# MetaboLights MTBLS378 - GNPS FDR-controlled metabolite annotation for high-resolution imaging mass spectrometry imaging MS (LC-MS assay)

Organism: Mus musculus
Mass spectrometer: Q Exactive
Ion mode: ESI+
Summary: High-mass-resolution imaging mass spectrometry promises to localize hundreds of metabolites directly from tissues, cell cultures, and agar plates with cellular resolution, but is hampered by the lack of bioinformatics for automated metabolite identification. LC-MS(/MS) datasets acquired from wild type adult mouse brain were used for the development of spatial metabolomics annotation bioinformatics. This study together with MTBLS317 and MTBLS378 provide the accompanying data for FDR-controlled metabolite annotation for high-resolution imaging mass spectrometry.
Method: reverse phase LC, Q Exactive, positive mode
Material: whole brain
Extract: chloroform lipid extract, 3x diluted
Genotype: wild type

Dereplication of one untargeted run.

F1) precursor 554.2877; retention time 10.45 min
57.034 5
67.055 13
79.055 14
81.071 10
91.055 16 C7H7+
93.070 14 C7H9+
95.086 8 C7H11+
103.039 6
105.070 10 C8H9+
107.086 6 C8H11+
117.070 7 C9H9+
119.086 9 C9H11+
131.086 8 C10H11+
133.101 4 C10H13+
145.101 5 C11H13+
413.269 100
554.288 75 C28H45NO8P+ precursor
Interpretation: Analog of LPE 22:6; mass difference +27.9949, +CO. (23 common, 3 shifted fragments) Formula C28H44NO8P, [M+H]+. The link is tentative.

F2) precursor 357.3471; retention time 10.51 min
282.279 100 C18H36NO+ loss of C3H9NO
357.347 87 C21H45N2O2+ precursor
Interpretation: Composition C21H45N2O2+; not identified further. Confidence 0.92.
Possible structures for C21H44N2O2 [M+H]+ (probability): N-[2-(3-hydroxypropylamino)ethyl]hexadecanamide, CCCCCCCCCCCCCCCC(=O)NCCNCCCO (0.14) | N-[2-[2-hydroxyethyl(methyl)amino]ethyl]hexadecanamide, CCCCCCCCCCCCCCCC(=O)NCCN(C)CCO (0.07) | not listed (0.79)

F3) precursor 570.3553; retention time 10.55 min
60.082 7 C3H10N+
71.086 6 C5H11+
86.097 14 C5H12N+
89.060 14
104.107 52 C5H14NO+
124.938 10
125.000 7 C2H6O4P+
133.086 7
167.979 12
184.073 95
385.273 6 C18H42O6P+
509.203 7
553.435 7
570.354 100 C30H53NO7P+ precursor
Interpretation: Level 3: LPC 22:5 | C30H52NO7P | [M+H]+.
